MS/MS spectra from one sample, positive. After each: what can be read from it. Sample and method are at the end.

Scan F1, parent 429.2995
81.0700  11%
95.0855  24% (C7H11+)
145.1014  14% (C11H13+)
159.1169  17% (C12H15+)
197.1338  9%
225.1639  9% (C17H21+)
253.1947  12% (C19H25+)
393.2784  17% (C27H37O2+ loss of 2 H2O)
411.2897  49% (C27H39O3+ loss of H2O)
429.3034  100% (C27H41O4+ precursor)
ID: Level 3: related to the [M+H-2H2O]+ ion of a known compound, CC(CCCC(CO)C(=O)O)C1CCC2C3C(O)CC4CC(O)CCC4(C)C3CC(O)C12C, with -H2 (-2.0157 Da). That gives C27H41O4+. The formula is firmer than the structure. Eluted at 4.4 min.

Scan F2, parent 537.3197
60.0811  21% (C3H10N+)
85.0285  100% (C4H5O2+)
109.1009  15% (C8H13+)
121.1010  14% (C9H13+)
126.0219  65% (C2H8NO3S+)
144.1013  21% (C7H14NO2+)
287.2202  25%
358.2038  16% (C18H32NO4S+)
412.3044  36% (C23H42NO5+)
537.3196  81% (C25H49N2O8S+ precursor)
ID: Ion C25H49N2O8S+, likely [M+H]+ of C25H48N2O8S; structure open. Class: Fatty Acyls. Eluted at 4.4 min.
Structure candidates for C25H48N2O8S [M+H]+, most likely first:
- 0.21 C[N+](C)(C)CC(CC(=O)[O-])OC(=O)CCCCCCCCCCCCCCC(=O)NCCS(=O)(=O)O (in silico)
- 0.79 something else

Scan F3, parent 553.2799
109.1012  2%
126.0216  3%
147.1173  2%
159.1169  3%
184.0732  3%
240.9810  2%
455.3127  65% (C27H44NaO4+ loss of H2O4S)
456.3162  11%
473.3236  100% (C27H46NaO5+ loss of SO3)
474.3286  13%
ID: Ion C27H46NaO8S+, likely [M+Na]+ of C27H46O8S; structure open. Class: Steroids and steroid derivatives. Eluted at 4.4 min.

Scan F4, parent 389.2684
95.0855  25% (C7H11+)
119.0854  16% (C9H11+)
145.1010  20% (C11H13+)
157.1012  18% (C12H13+)
211.1481  22% (C16H19+)
245.1534  15% (C16H21O2+)
335.2365  33% (C24H31O+ loss of 3 H2O)
353.2476  100% (C24H33O2+ loss of 2 H2O)
371.2579  66% (C24H35O3+ loss of H2O)
389.2690  32% (C24H37O4+ precursor)
ID: C24H40O6, seen as [M+H-2H2O]+. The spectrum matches 3alpha,6beta,7beta,12alpha-Tetrahydroxy-5beta-cholan-24-oic Acid, CC(CCC(=O)O)C1CCC2C3C(O)C(O)C4CC(O)CCC4(C)C3CC(O)C12C (MSI level 2). The isomer 2b-Hydroxycholate (CC(CCC(=O)O)C1CCC2C3C(O)CC4CC(O)C(O)CC4(C)C3CC(O)C12C) fits about as well. Eluted at 4.4 min.

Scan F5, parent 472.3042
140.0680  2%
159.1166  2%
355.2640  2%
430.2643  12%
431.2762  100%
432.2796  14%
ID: Not annotated. Eluted at 4.6 min.

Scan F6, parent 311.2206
67.0545  23% (C5H7+)
71.0858  38% (C5H11+)
81.0699  20% (C6H9+)
95.0855  31% (C7H11+)
99.0804  33% (C6H11O+)
109.1011  31% (C8H13+)
139.1118  37%
151.1117  29% (C10H15O+)
275.1996  30% (C18H27O2+ loss of 2 H2O)
293.2105  100% (C18H29O3+ loss of H2O)
ID: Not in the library, but it fragments like FA 18:2;O offset by +13.9793 = +O -H2. Formula C18H30O4, [M+H]+. Treat the relationship as a lead only. Eluted at 4.7 min.

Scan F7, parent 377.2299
67.0547  4% (C5H7+)
81.0701  2% (C6H9+)
95.0856  2% (C7H11+)
109.1013  2% (C8H13+)
221.1118  4%
222.1144  7%
223.1069  1%
358.2751  2%
359.2192  13% (C20H32NaO4+ loss of H2O)
377.2314  100% (C20H34NaO5+ precursor)
ID: Ion C20H34NaO5+, likely [M+Na]+ of C20H34O5; structure open. Eluted at 4.7 min.
Structure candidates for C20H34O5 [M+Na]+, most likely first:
- 0.31 dinoprost, CCCCCC(O)C=CC1C(O)CC(O)C1CC=CCCCC(=O)O
- 0.12 6-beta-Prostaglandin I1, CCCCCC(O)C=CC1C(O)CC2OC(CCCCC(=O)O)CC21
- 0.05 CCCCCC=CCC(O)C=CC1C(O)CC(O)C1CCCC(=O)O
- 0.05 5-F2c-IsoP, CCCCCC=CCC1C(O)CC(O)C1C=CC(O)CCCC(=O)O
- 0.05 Prostaglandin H1, CCCCCC(O)C=CC1C2CC(OO2)C1CCCCCCC(=O)O
- 0.42 something else

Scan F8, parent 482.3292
75.0265  100% (C3H7S+)
92.0528  21% (C3H10NS+)
126.0219  36% (C2H8NO3S+)
147.1167  11% (C11H15+)
161.1321  13% (C12H17+)
201.1632  13% (C15H21+)
208.0638  10% (C7H14NO4S+)
337.2513  11%
446.3093  11% (C27H44NO2S+ loss of 2 H2O)
464.2802  24%
ID: Ion C27H48NO4S+, likely [M+H]+ of C27H47NO4S; structure open. Eluted at 4.7 min.
Structure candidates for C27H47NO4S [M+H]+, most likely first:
- 0.46 CSCCNC(=O)CCC(C)C1CCC2C3C(O)C(O)C4CC(O)CCC4(C)C3CCC12C
- 0.16 CSCCNC(=O)CCC(C)C1CCC2C3C(O)CC4CC(O)CCC4(C)C3CC(O)C12C
- 0.38 something else

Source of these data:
Organism or sample type: Mus musculus
Mass spectrometer: Q Exactive
Preparation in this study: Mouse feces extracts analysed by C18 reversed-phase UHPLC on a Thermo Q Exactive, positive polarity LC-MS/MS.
Sample: material: feces; medium: high-fat diet
Study: SEED - Fpr1
Keywords: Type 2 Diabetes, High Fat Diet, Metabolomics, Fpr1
